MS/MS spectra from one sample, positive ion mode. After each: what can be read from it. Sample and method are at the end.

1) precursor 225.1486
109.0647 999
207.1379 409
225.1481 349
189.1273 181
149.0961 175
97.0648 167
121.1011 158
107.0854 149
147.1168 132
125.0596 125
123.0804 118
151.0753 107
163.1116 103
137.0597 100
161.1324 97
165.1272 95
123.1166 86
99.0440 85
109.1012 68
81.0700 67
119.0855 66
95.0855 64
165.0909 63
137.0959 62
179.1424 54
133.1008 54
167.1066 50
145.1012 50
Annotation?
C13H21O3+; most likely C13H20O3 as [M+H]+. No structure assigned. Estimated probability 0.79. Retention time: 383 s.
Fragment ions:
- 81.0700: C6H9+
- 95.0855: C7H11+
- 97.0648: C6H9O+
- 99.0440: C5H7O2+
- 107.0854: C8H11+
- 109.0647: C7H9O+
- 109.1012: C8H13+
- 119.0855: C9H11+
- 121.1011: C9H13+
- 123.0804: C8H11O+
- 123.1166: C9H15+
- 125.0596: C7H9O2+
- 133.1008: C10H13+ (loss of C3H8O3)
- 137.0597: C8H9O2+ (loss of C5H12O)
- 137.0959: C9H13O+ (loss of C4H8O2)
- 145.1012: C11H13+ (loss of C2H8O3)
- 147.1168: C11H15+ (loss of C2H6O3)
- 149.0961: C10H13O+ (loss of C3H8O2)
- 151.0753: C9H11O2+ (loss of C4H10O)
- 161.1324: C12H17+ (loss of CH2O2 + H2O)
- 163.1116: C11H15O+ (loss of C2H6O2)
- 165.0909: C10H13O2+ (loss of C3H8O)
- 165.1272: C11H17O+ (loss of C2H4O2)
- 167.1066: C10H15O2+ (loss of C3H6O)
- 179.1424: C12H19O+ (loss of CH2O2)
- 189.1273: C13H17O+ (loss of 2 H2O)
- 207.1379: C13H19O2+ (loss of H2O)
- 225.1481: C13H21O3+ precursor

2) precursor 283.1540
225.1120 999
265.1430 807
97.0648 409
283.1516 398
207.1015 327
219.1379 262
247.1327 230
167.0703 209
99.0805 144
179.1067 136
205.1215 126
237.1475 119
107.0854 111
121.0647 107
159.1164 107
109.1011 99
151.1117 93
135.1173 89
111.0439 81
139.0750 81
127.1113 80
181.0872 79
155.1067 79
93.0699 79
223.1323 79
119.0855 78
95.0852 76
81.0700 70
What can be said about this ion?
C15H23O5+; most likely C15H22O5 as [M+H]+. No structure assigned. Estimated probability 0.95. Retention time: 384 s.
Fragment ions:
- 81.0700: C6H9+
- 93.0699: C7H9+
- 95.0852: C7H11+
- 97.0648: C6H9O+
- 99.0805: C6H11O+
- 107.0854: C8H11+
- 109.1011: C8H13+
- 111.0439: C6H7O2+
- 119.0855: C9H11+
- 121.0647: C8H9O+
- 127.1113: C8H15O+
- 135.1173: C10H15+
- 139.0750: C8H11O2+
- 151.1117: C10H15O+
- 155.1067: C9H15O2+
- 159.1164: C12H15+
- 167.0703: C9H11O3+
- 179.1067: C11H15O2+
- 205.1215: C13H17O2+ (loss of C2H6O3)
- 207.1015: C12H15O3+ (loss of C3H8O2)
- 219.1379: C14H19O2+ (loss of CH2O2 + H2O)
- 223.1323: C13H19O3+ (loss of C2H4O2)
- 225.1120: C12H17O4+ (loss of C3H6O)
- 237.1475: C14H21O3+ (loss of CH2O2)
- 247.1327: C15H19O3+ (loss of 2 H2O)
- 265.1430: C15H21O4+ (loss of H2O)
- 283.1516: C15H23O5+ precursor

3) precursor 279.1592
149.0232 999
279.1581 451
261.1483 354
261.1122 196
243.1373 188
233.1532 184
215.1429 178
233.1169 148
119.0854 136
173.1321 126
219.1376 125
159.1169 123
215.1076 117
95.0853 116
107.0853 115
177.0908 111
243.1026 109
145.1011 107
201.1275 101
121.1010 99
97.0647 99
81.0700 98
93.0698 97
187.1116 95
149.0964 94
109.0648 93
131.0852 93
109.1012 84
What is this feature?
Ion formula C16H23O4+; adduct and structure open. Estimated probability 1.00. Retention time: 384 s.
Fragment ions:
- 81.0700: C6H9+
- 93.0698: C7H9+
- 95.0853: C7H11+
- 97.0647: C6H9O+
- 107.0853: C8H11+
- 109.0648: C7H9O+
- 109.1012: C8H13+
- 119.0854: C9H11+
- 121.1010: C9H13+
- 131.0852: C10H11+
- 145.1011: C11H13+
- 149.0232: C8H5O3+
- 149.0964: C10H13O+
- 159.1169: C12H15+
- 173.1321: C13H17+
- 177.0908: C11H13O2+
- 187.1116: C13H15O+ (loss of C3H8O3)
- 201.1275: C14H17O+ (loss of C2H6O3)
- 215.1429: C15H19O+ (loss of CH2O2 + H2O)
- 219.1376: C14H19O2+ (loss of C2H4O2)
- 233.1169: C14H17O3+ (loss of C2H6O)
- 233.1532: C15H21O2+ (loss of CH2O2)
- 243.1373: C16H19O2+ (loss of 2 H2O)
- 261.1483: C16H21O3+ (loss of H2O)
- 279.1581: C16H23O4+ precursor

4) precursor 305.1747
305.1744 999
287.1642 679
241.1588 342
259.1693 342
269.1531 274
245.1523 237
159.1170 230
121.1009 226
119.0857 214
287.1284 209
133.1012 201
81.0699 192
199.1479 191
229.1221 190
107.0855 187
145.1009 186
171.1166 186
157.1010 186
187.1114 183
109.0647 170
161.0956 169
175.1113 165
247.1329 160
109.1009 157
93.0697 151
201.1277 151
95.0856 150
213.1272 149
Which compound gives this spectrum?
Ion formula C18H25O4+; adduct and structure open. Estimated probability 1.00. Retention time: 386 s.
Fragment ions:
- 81.0699: C6H9+
- 93.0697: C7H9+
- 95.0856: C7H11+
- 107.0855: C8H11+
- 109.0647: C7H9O+
- 109.1009: C8H13+
- 119.0857: C9H11+
- 121.1009: C9H13+
- 133.1012: C10H13+
- 145.1009: C11H13+
- 157.1010: C12H13+
- 159.1170: C12H15+
- 161.0956: C11H13O+
- 171.1166: C13H15+
- 175.1113: C12H15O+
- 187.1114: C13H15O+
- 199.1479: C15H19+
- 201.1277: C14H17O+
- 213.1272: C15H17O+ (loss of C3H8O3)
- 229.1221: C15H17O2+ (loss of C3H8O2)
- 241.1588: C17H21O+ (loss of CH2O2 + H2O)
- 247.1329: C15H19O3+ (loss of C3H6O)
- 259.1693: C17H23O2+ (loss of CH2O2)
- 269.1531: C18H21O2+ (loss of 2 H2O)
- 287.1642: C18H23O3+ (loss of H2O)
- 305.1744: C18H25O4+ precursor

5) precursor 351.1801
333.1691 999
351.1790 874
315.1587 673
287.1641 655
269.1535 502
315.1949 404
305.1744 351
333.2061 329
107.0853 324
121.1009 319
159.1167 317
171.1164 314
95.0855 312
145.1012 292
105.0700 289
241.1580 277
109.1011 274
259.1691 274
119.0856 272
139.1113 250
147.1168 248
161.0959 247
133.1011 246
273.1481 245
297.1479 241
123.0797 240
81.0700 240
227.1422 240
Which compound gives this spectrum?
C19H27O6+; most likely C19H26O6 as [M+H]+. No structure assigned. Estimated probability 0.89. Retention time: 390 s.
Fragment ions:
- 81.0700: C6H9+
- 95.0855: C7H11+
- 105.0700: C8H9+
- 107.0853: C8H11+
- 109.1011: C8H13+
- 119.0856: C9H11+
- 121.1009: C9H13+
- 123.0797: C8H11O+
- 133.1011: C10H13+
- 139.1113: C9H15O+
- 145.1012: C11H13+
- 147.1168: C11H15+
- 159.1167: C12H15+
- 161.0959: C11H13O+
- 171.1164: C13H15+
- 227.1422: C16H19O+
- 241.1580: C17H21O+
- 259.1691: C17H23O2+ (loss of C2H4O4)
- 269.1535: C18H21O2+ (loss of CH6O4)
- 273.1481: C17H21O3+ (loss of C2H6O3)
- 287.1641: C18H23O3+ (loss of CH2O2 + H2O)
- 297.1479: C19H21O3+ (loss of 3 H2O)
- 305.1744: C18H25O4+ (loss of CH2O2)
- 315.1587: C19H23O4+ (loss of 2 H2O)
- 333.1691: C19H25O5+ (loss of H2O)
- 351.1790: C19H27O6+ precursor

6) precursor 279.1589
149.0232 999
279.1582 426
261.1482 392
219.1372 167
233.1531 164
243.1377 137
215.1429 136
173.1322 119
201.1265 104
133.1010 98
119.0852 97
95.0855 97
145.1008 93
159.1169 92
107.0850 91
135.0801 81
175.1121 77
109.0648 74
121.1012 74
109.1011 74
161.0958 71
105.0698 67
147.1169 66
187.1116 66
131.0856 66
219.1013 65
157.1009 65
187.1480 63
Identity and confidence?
Ion formula C16H23O4+; adduct and structure open. Estimated probability 1.00. Retention time: 391 s.
Fragment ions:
- 95.0855: C7H11+
- 105.0698: C8H9+
- 107.0850: C8H11+
- 109.0648: C7H9O+
- 109.1011: C8H13+
- 119.0852: C9H11+
- 121.1012: C9H13+
- 131.0856: C10H11+
- 133.1010: C10H13+
- 135.0801: C9H11O+
- 145.1008: C11H13+
- 147.1169: C11H15+
- 149.0232: C8H5O3+
- 157.1009: C12H13+
- 159.1169: C12H15+
- 161.0958: C11H13O+
- 173.1322: C13H17+
- 175.1121: C12H15O+
- 187.1116: C13H15O+ (loss of C3H8O3)
- 187.1480: C14H19+ (loss of C2H4O4)
- 201.1265: C14H17O+ (loss of C2H6O3)
- 215.1429: C15H19O+ (loss of CH2O2 + H2O)
- 219.1013: C13H15O3+ (loss of C3H8O)
- 219.1372: C14H19O2+ (loss of C2H4O2)
- 233.1531: C15H21O2+ (loss of CH2O2)
- 243.1377: C16H19O2+ (loss of 2 H2O)
- 261.1482: C16H21O3+ (loss of H2O)
- 279.1582: C16H23O4+ precursor

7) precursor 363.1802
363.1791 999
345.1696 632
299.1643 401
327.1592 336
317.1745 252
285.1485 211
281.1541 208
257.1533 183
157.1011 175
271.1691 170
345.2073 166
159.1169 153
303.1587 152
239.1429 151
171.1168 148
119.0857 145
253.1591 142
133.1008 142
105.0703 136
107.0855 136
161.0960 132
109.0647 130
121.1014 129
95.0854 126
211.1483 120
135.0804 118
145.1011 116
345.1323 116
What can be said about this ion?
C20H27O6+; most likely C20H26O6 as [M+H]+. No structure assigned. Estimated probability 0.92. Retention time: 394 s.
Fragment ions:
- 95.0854: C7H11+
- 105.0703: C8H9+
- 107.0855: C8H11+
- 109.0647: C7H9O+
- 119.0857: C9H11+
- 121.1014: C9H13+
- 133.1008: C10H13+
- 135.0804: C9H11O+
- 145.1011: C11H13+
- 157.1011: C12H13+
- 159.1169: C12H15+
- 161.0960: C11H13O+
- 171.1168: C13H15+
- 211.1483: C16H19+
- 239.1429: C17H19O+
- 253.1591: C18H21O+
- 257.1533: C17H21O2+
- 271.1691: C18H23O2+ (loss of C2H4O4)
- 281.1541: C19H21O2+ (loss of CH6O4)
- 285.1485: C18H21O3+ (loss of C2H6O3)
- 299.1643: C19H23O3+ (loss of CH2O2 + H2O)
- 303.1587: C18H23O4+ (loss of C2H4O2)
- 317.1745: C19H25O4+ (loss of CH2O2)
- 327.1592: C20H23O4+ (loss of 2 H2O)
- 345.1696: C20H25O5+ (loss of H2O)
- 363.1791: C20H27O6+ precursor

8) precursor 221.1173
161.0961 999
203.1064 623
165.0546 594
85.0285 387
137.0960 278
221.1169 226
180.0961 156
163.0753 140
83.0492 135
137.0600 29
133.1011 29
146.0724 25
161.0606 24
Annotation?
Ion formula C13H17O3+; adduct and structure open. Estimated probability 1.00. Retention time: 394 s.
Fragment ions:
- 83.0492: C5H7O+
- 85.0285: C4H5O2+
- 137.0960: C9H13O+ (loss of C4H4O2)
- 161.0961: C11H13O+ (loss of C2H4O2)
- 163.0753: C10H11O2+ (loss of C3H6O)
- 165.0546: C9H9O3+ (loss of C4H8)
- 203.1064: C13H15O2+ (loss of H2O)
- 221.1169: C13H17O3+ precursor

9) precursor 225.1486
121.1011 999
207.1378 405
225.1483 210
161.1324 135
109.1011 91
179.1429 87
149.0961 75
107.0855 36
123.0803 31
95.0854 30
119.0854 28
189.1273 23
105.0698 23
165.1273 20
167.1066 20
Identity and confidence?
Level 3: related to the [M+H]+ ion of 2-Methyl-3-methoxy-4-phenylbutyric acid, COC(Cc1ccccc1)C(C)C(=O)O, with +CH4 (+16.0313 Da). That gives C13H20O3 ([M+H]+). The scaffold is a hypothesis. Retention time: 395 s.
Fragment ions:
- 95.0854: C7H11+
- 105.0698: C8H9+
- 107.0855: C8H11+
- 109.1011: C8H13+
- 119.0854: C9H11+
- 121.1011: C9H13+
- 123.0803: C8H11O+
- 149.0961: C10H13O+ (loss of C3H8O2)
- 161.1324: C12H17+ (loss of CH2O2 + H2O)
- 165.1273: C11H17O+ (loss of C2H4O2)
- 167.1066: C10H15O2+ (loss of C3H6O)
- 179.1429: C12H19O+ (loss of CH2O2)
- 189.1273: C13H17O+ (loss of 2 H2O)
- 207.1378: C13H19O2+ (loss of H2O)
- 225.1483: C13H21O3+ precursor

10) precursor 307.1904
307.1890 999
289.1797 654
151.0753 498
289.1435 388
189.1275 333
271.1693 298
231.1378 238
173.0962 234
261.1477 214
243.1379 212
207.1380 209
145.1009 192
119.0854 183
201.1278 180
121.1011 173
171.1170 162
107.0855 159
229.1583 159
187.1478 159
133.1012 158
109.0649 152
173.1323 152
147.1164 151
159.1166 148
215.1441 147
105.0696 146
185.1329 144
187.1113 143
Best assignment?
Ion formula C18H27O4+; adduct and structure open. Estimated probability 1.00. Retention time: 395 s.
Fragment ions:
- 105.0696: C8H9+
- 107.0855: C8H11+
- 109.0649: C7H9O+
- 119.0854: C9H11+
- 121.1011: C9H13+
- 133.1012: C10H13+
- 145.1009: C11H13+
- 147.1164: C11H15+
- 151.0753: C9H11O2+
- 159.1166: C12H15+
- 171.1170: C13H15+
- 173.0962: C12H13O+
- 173.1323: C13H17+
- 185.1329: C14H17+
- 187.1113: C13H15O+
- 187.1478: C14H19+
- 189.1275: C13H17O+
- 201.1278: C14H17O+
- 207.1380: C13H19O2+
- 229.1583: C16H21O+ (loss of C2H6O3)
- 231.1378: C15H19O2+ (loss of C3H8O2)
- 243.1379: C16H19O2+ (loss of C2H8O2)
- 261.1477: C16H21O3+ (loss of C2H6O)
- 271.1693: C18H23O2+ (loss of 2 H2O)
- 289.1797: C18H25O3+ (loss of H2O)
- 307.1890: C18H27O4+ precursor

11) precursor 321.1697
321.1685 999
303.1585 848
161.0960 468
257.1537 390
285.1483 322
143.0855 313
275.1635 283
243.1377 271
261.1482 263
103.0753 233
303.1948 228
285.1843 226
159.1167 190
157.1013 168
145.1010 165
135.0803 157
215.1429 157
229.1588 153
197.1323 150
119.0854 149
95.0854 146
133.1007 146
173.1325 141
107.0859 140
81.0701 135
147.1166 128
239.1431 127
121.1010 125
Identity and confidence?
C18H25O5+; most likely C18H24O5 as [M+H]+. No structure assigned. Estimated probability 0.88. Retention time: 399 s.
Fragment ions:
- 81.0701: C6H9+
- 95.0854: C7H11+
- 103.0753: C5H11O2+
- 107.0859: C8H11+
- 119.0854: C9H11+
- 121.1010: C9H13+
- 133.1007: C10H13+
- 135.0803: C9H11O+
- 143.0855: C11H11+
- 145.1010: C11H13+
- 147.1166: C11H15+
- 157.1013: C12H13+
- 159.1167: C12H15+
- 161.0960: C11H13O+
- 173.1325: C13H17+
- 197.1323: C15H17+
- 215.1429: C15H19O+
- 229.1588: C16H21O+ (loss of C2H4O4)
- 239.1431: C17H19O+ (loss of CH6O4)
- 243.1377: C16H19O2+ (loss of C2H6O3)
- 257.1537: C17H21O2+ (loss of CH2O2 + H2O)
- 261.1482: C16H21O3+ (loss of C2H4O2)
- 275.1635: C17H23O3+ (loss of CH2O2)
- 285.1483: C18H21O3+ (loss of 2 H2O)
- 303.1585: C18H23O4+ (loss of H2O)
- 321.1685: C18H25O5+ precursor

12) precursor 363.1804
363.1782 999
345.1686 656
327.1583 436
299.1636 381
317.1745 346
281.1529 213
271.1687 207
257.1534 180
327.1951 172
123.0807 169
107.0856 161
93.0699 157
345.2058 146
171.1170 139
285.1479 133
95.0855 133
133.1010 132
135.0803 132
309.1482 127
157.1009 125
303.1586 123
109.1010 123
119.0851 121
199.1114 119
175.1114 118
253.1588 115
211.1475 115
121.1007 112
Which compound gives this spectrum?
C20H27O6+; most likely C20H26O6 as [M+H]+. No structure assigned. Estimated probability 0.89. Retention time: 399 s.
Fragment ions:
- 93.0699: C7H9+
- 95.0855: C7H11+
- 107.0856: C8H11+
- 109.1010: C8H13+
- 119.0851: C9H11+
- 121.1007: C9H13+
- 123.0807: C8H11O+
- 133.1010: C10H13+
- 135.0803: C9H11O+
- 157.1009: C12H13+
- 171.1170: C13H15+
- 175.1114: C12H15O+
- 199.1114: C14H15O+
- 211.1475: C16H19+
- 253.1588: C18H21O+
- 257.1534: C17H21O2+
- 271.1687: C18H23O2+ (loss of C2H4O4)
- 281.1529: C19H21O2+ (loss of CH6O4)
- 285.1479: C18H21O3+ (loss of C2H6O3)
- 299.1636: C19H23O3+ (loss of CH2O2 + H2O)
- 303.1586: C18H23O4+ (loss of C2H4O2)
- 309.1482: C20H21O3+ (loss of 3 H2O)
- 317.1745: C19H25O4+ (loss of CH2O2)
- 327.1583: C20H23O4+ (loss of 2 H2O)
- 345.1686: C20H25O5+ (loss of H2O)
- 363.1782: C20H27O6+ precursor

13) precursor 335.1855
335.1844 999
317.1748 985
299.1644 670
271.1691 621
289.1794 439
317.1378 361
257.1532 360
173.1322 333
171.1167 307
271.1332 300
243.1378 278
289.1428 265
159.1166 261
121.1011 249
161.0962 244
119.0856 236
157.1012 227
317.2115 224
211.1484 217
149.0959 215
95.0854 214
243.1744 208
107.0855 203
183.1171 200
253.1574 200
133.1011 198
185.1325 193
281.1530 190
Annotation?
Ion formula C19H27O5+; adduct and structure open. Estimated probability 1.00. Retention time: 400 s.
Fragment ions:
- 95.0854: C7H11+
- 107.0855: C8H11+
- 119.0856: C9H11+
- 121.1011: C9H13+
- 133.1011: C10H13+
- 149.0959: C10H13O+
- 157.1012: C12H13+
- 159.1166: C12H15+
- 161.0962: C11H13O+
- 171.1167: C13H15+
- 173.1322: C13H17+
- 183.1171: C14H15+
- 185.1325: C14H17+
- 211.1484: C16H19+
- 243.1378: C16H19O2+ (loss of C3H8O3)
- 243.1744: C17H23O+ (loss of C2H4O4)
- 257.1532: C17H21O2+ (loss of C2H6O3)
- 271.1332: C17H19O3+ (loss of C2H8O2)
- 271.1691: C18H23O2+ (loss of CH2O2 + H2O)
- 281.1530: C19H21O2+ (loss of 3 H2O)
- 289.1428: C17H21O4+ (loss of C2H6O)
- 289.1794: C18H25O3+ (loss of CH2O2)
- 299.1644: C19H23O3+ (loss of 2 H2O)
- 317.1748: C19H25O4+ (loss of H2O)
- 335.1844: C19H27O5+ precursor

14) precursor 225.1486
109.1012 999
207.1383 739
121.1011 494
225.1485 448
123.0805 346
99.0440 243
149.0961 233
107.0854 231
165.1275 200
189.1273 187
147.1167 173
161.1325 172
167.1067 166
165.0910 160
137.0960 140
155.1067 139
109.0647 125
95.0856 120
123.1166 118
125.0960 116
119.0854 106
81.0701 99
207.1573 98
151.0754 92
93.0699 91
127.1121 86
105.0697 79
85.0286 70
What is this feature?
C13H21O3+; most likely C13H20O3 as [M+H]+. No structure assigned. Estimated probability 0.87. Retention time: 401 s.
Fragment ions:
- 81.0701: C6H9+
- 85.0286: C4H5O2+
- 93.0699: C7H9+
- 95.0856: C7H11+
- 99.0440: C5H7O2+
- 105.0697: C8H9+
- 107.0854: C8H11+
- 109.0647: C7H9O+
- 109.1012: C8H13+
- 119.0854: C9H11+
- 121.1011: C9H13+
- 123.0805: C8H11O+
- 123.1166: C9H15+
- 125.0960: C8H13O+
- 127.1121: C8H15O+ (loss of C5H6O2)
- 137.0960: C9H13O+ (loss of C4H8O2)
- 147.1167: C11H15+ (loss of C2H6O3)
- 149.0961: C10H13O+ (loss of C3H8O2)
- 151.0754: C9H11O2+ (loss of C4H10O)
- 155.1067: C9H15O2+ (loss of C4H6O)
- 161.1325: C12H17+ (loss of CH2O2 + H2O)
- 165.0910: C10H13O2+ (loss of C3H8O)
- 165.1275: C11H17O+ (loss of C2H4O2)
- 167.1067: C10H15O2+ (loss of C3H6O)
- 189.1273: C13H17O+ (loss of 2 H2O)
- 207.1383: C13H19O2+ (loss of H2O)
- 225.1485: C13H21O3+ precursor

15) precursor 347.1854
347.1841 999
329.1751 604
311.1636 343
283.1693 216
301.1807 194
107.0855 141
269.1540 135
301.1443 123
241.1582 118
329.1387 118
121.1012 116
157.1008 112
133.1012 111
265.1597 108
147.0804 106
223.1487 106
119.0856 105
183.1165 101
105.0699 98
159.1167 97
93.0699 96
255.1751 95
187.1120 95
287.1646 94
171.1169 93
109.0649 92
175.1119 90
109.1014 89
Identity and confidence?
Ion formula C20H27O5+; adduct and structure open. Estimated probability 1.00. Retention time: 402 s.
Fragment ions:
- 93.0699: C7H9+
- 105.0699: C8H9+
- 107.0855: C8H11+
- 109.0649: C7H9O+
- 109.1014: C8H13+
- 119.0856: C9H11+
- 121.1012: C9H13+
- 133.1012: C10H13+
- 147.0804: C10H11O+
- 157.1008: C12H13+
- 159.1167: C12H15+
- 171.1169: C13H15+
- 175.1119: C12H15O+
- 183.1165: C14H15+
- 187.1120: C13H15O+
- 223.1487: C17H19+
- 241.1582: C17H21O+
- 255.1751: C18H23O+ (loss of C2H4O4)
- 269.1540: C18H21O2+ (loss of C2H6O3)
- 283.1693: C19H23O2+ (loss of CH2O2 + H2O)
- 287.1646: C18H23O3+ (loss of C2H4O2)
- 311.1636: C20H23O3+ (loss of 2 H2O)
- 329.1751: C20H25O4+ (loss of H2O)
- 347.1841: C20H27O5+ precursor

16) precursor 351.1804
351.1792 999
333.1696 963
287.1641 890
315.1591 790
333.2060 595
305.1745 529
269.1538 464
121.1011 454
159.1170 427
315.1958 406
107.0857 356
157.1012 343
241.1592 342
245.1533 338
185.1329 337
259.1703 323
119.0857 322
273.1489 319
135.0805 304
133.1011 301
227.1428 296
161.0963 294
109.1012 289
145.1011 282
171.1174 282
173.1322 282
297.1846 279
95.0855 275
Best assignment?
C19H27O6+; most likely C19H26O6 as [M+H]+. No structure assigned. Estimated probability 0.90. Retention time: 403 s.
Fragment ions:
- 95.0855: C7H11+
- 107.0857: C8H11+
- 109.1012: C8H13+
- 119.0857: C9H11+
- 121.1011: C9H13+
- 133.1011: C10H13+
- 135.0805: C9H11O+
- 145.1011: C11H13+
- 157.1012: C12H13+
- 159.1170: C12H15+
- 161.0963: C11H13O+
- 171.1174: C13H15+
- 173.1322: C13H17+
- 185.1329: C14H17+
- 227.1428: C16H19O+
- 241.1592: C17H21O+
- 245.1533: C16H21O2+
- 269.1538: C18H21O2+ (loss of CH6O4)
- 273.1489: C17H21O3+ (loss of C2H6O3)
- 287.1641: C18H23O3+ (loss of CH2O2 + H2O)
- 305.1745: C18H25O4+ (loss of CH2O2)
- 315.1591: C19H23O4+ (loss of 2 H2O)
- 333.1696: C19H25O5+ (loss of H2O)
- 351.1792: C19H27O6+ precursor

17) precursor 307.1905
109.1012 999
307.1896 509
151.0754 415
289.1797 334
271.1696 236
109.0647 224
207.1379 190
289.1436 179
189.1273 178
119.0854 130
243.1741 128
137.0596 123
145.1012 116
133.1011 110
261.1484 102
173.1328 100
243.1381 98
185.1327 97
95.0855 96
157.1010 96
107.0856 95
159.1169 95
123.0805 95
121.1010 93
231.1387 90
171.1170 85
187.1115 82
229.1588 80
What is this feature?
Ion formula C18H27O4+; adduct and structure open. Estimated probability 0.99. Retention time: 405 s.
Fragment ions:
- 95.0855: C7H11+
- 107.0856: C8H11+
- 109.0647: C7H9O+
- 109.1012: C8H13+
- 119.0854: C9H11+
- 121.1010: C9H13+
- 123.0805: C8H11O+
- 133.1011: C10H13+
- 137.0596: C8H9O2+
- 145.1012: C11H13+
- 151.0754: C9H11O2+
- 157.1010: C12H13+
- 159.1169: C12H15+
- 171.1170: C13H15+
- 173.1328: C13H17+
- 185.1327: C14H17+
- 187.1115: C13H15O+
- 189.1273: C13H17O+
- 207.1379: C13H19O2+
- 229.1588: C16H21O+ (loss of C2H6O3)
- 231.1387: C15H19O2+ (loss of C3H8O2)
- 243.1381: C16H19O2+ (loss of C2H8O2)
- 243.1741: C17H23O+ (loss of CH2O2 + H2O)
- 261.1484: C16H21O3+ (loss of C2H6O)
- 271.1696: C18H23O2+ (loss of 2 H2O)
- 289.1797: C18H25O3+ (loss of H2O)
- 307.1896: C18H27O4+ precursor

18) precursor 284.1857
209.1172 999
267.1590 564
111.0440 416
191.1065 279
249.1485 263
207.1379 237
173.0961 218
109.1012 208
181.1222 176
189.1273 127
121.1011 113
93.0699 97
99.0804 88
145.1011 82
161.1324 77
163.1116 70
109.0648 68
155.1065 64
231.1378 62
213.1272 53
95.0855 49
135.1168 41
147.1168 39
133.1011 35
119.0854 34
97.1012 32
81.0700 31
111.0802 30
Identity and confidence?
C15H26NO4+; most likely C15H22O4 as [M+NH4]+. No structure assigned. Estimated probability 1.00. Retention time: 405 s.
Fragment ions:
- 93.0699: C7H9+
- 95.0855: C7H11+
- 99.0804: C6H11O+
- 109.0648: C7H9O+
- 109.1012: C8H13+
- 111.0440: C6H7O2+
- 121.1011: C9H13+
- 135.1168: C10H15+
- 145.1011: C11H13+
- 155.1065: C9H15O2+
- 161.1324: C12H17+
- 163.1116: C11H15O+
- 173.0961: C12H13O+
- 181.1222: C11H17O2+
- 189.1273: C13H17O+ (loss of C2H9NO3)
- 191.1065: C12H15O2+ (loss of C3H11NO2)
- 207.1379: C13H19O2+ (loss of C2H7NO2)
- 209.1172: C12H17O3+ (loss of C3H9NO)
- 213.1272: C15H17O+ (loss of H9NO3)
- 231.1378: C15H19O2+ (loss of 2 H2O + NH3)
- 249.1485: C15H21O3+ (loss of H2O + NH3)
- 267.1590: C15H23O4+ (loss of NH3)

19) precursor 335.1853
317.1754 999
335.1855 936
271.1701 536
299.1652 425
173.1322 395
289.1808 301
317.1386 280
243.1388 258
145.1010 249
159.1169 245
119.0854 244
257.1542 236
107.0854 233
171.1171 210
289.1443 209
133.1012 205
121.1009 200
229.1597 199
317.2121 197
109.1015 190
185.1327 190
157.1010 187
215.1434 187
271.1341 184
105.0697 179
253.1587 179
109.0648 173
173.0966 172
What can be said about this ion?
Ion formula C19H27O5+; adduct and structure open. Estimated probability 1.00. Retention time: 407 s.
Fragment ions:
- 105.0697: C8H9+
- 107.0854: C8H11+
- 109.0648: C7H9O+
- 109.1015: C8H13+
- 119.0854: C9H11+
- 121.1009: C9H13+
- 133.1012: C10H13+
- 145.1010: C11H13+
- 157.1010: C12H13+
- 159.1169: C12H15+
- 171.1171: C13H15+
- 173.0966: C12H13O+
- 173.1322: C13H17+
- 185.1327: C14H17+
- 215.1434: C15H19O+
- 243.1388: C16H19O2+ (loss of C3H8O3)
- 253.1587: C18H21O+ (loss of CH6O4)
- 257.1542: C17H21O2+ (loss of C2H6O3)
- 317.1754: C19H25O4+ (loss of H2O)
- 335.1855: C19H27O5+ precursor

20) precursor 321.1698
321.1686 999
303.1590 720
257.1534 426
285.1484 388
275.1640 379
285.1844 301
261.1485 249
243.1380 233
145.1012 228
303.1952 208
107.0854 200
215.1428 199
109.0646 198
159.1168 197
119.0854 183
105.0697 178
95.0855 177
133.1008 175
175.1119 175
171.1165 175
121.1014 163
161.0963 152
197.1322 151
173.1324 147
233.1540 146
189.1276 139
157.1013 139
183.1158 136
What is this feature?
C18H25O5+; most likely C18H24O5 as [M+H]+. No structure assigned. Estimated probability 0.89. Retention time: 407 s.
Fragment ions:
- 95.0855: C7H11+
- 105.0697: C8H9+
- 107.0854: C8H11+
- 109.0646: C7H9O+
- 119.0854: C9H11+
- 121.1014: C9H13+
- 133.1008: C10H13+
- 145.1012: C11H13+
- 157.1013: C12H13+
- 159.1168: C12H15+
- 161.0963: C11H13O+
- 171.1165: C13H15+
- 173.1324: C13H17+
- 175.1119: C12H15O+
- 183.1158: C14H15+
- 189.1276: C13H17O+
- 197.1322: C15H17+
- 215.1428: C15H19O+
- 233.1540: C15H21O2+ (loss of C3H4O3)
- 243.1380: C16H19O2+ (loss of C2H6O3)
- 257.1534: C17H21O2+ (loss of CH2O2 + H2O)
- 261.1485: C16H21O3+ (loss of C2H4O2)
- 275.1640: C17H23O3+ (loss of CH2O2)
- 285.1484: C18H21O3+ (loss of 2 H2O)
- 303.1590: C18H23O4+ (loss of H2O)
- 321.1686: C18H25O5+ precursor

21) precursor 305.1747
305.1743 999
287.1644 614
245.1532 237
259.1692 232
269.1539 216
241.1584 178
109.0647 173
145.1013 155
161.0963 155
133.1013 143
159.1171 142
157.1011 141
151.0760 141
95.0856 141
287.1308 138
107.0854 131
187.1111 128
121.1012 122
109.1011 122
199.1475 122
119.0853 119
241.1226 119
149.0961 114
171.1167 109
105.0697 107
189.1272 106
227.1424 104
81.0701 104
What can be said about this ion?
Ion formula C18H25O4+; adduct and structure open. Estimated probability 1.00. Retention time: 409 s.
Fragment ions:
- 81.0701: C6H9+
- 95.0856: C7H11+
- 105.0697: C8H9+
- 107.0854: C8H11+
- 109.0647: C7H9O+
- 109.1011: C8H13+
- 119.0853: C9H11+
- 121.1012: C9H13+
- 133.1013: C10H13+
- 145.1013: C11H13+
- 149.0961: C10H13O+
- 151.0760: C9H11O2+
- 157.1011: C12H13+
- 159.1171: C12H15+
- 161.0963: C11H13O+
- 171.1167: C13H15+
- 187.1111: C13H15O+
- 189.1272: C13H17O+
- 199.1475: C15H19+
- 227.1424: C16H19O+ (loss of C2H6O3)
- 241.1226: C16H17O2+ (loss of C2H8O2)
- 241.1584: C17H21O+ (loss of CH2O2 + H2O)
- 245.1532: C16H21O2+ (loss of C2H4O2)
- 259.1692: C17H23O2+ (loss of CH2O2)
- 269.1539: C18H21O2+ (loss of 2 H2O)
- 287.1644: C18H23O3+ (loss of H2O)
- 305.1743: C18H25O4+ precursor

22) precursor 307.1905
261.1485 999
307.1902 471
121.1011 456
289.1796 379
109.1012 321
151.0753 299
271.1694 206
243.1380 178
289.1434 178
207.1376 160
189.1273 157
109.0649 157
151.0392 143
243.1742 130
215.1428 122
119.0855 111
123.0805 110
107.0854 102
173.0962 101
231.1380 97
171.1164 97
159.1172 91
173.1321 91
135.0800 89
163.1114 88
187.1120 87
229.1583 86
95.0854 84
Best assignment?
Best ion formula, uncertain: C18H27O4+. Estimated probability 0.79. Retention time: 411 s.
Fragment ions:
- 95.0854: C7H11+
- 107.0854: C8H11+
- 109.0649: C7H9O+
- 109.1012: C8H13+
- 119.0855: C9H11+
- 121.1011: C9H13+
- 123.0805: C8H11O+
- 135.0800: C9H11O+
- 151.0392: C8H7O3+
- 151.0753: C9H11O2+
- 159.1172: C12H15+
- 163.1114: C11H15O+
- 171.1164: C13H15+
- 173.0962: C12H13O+
- 173.1321: C13H17+
- 187.1120: C13H15O+
- 189.1273: C13H17O+
- 207.1376: C13H19O2+
- 215.1428: C15H19O+ (loss of C3H8O3)
- 229.1583: C16H21O+ (loss of C2H6O3)
- 231.1380: C15H19O2+ (loss of C3H8O2)
- 243.1380: C16H19O2+ (loss of C2H8O2)
- 243.1742: C17H23O+ (loss of CH2O2 + H2O)
- 261.1485: C16H21O3+ (loss of C2H6O)
- 271.1694: C18H23O2+ (loss of 2 H2O)
- 289.1796: C18H25O3+ (loss of H2O)
- 307.1902: C18H27O4+ precursor

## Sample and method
Source given for the study: environmental samples
Mass spectrometer: Q Exactive
Preparation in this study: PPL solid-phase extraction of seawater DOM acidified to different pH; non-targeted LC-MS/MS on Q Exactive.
Run details: extract: PPL solid-phase extraction at pH 4; material: seawater dissolved organic matter; setting: coastal pier, seawater; treatment: sample pH 4 before extraction
Study: Non-targted LC-MS/MS of SIO Pier DOM samples pH-opti
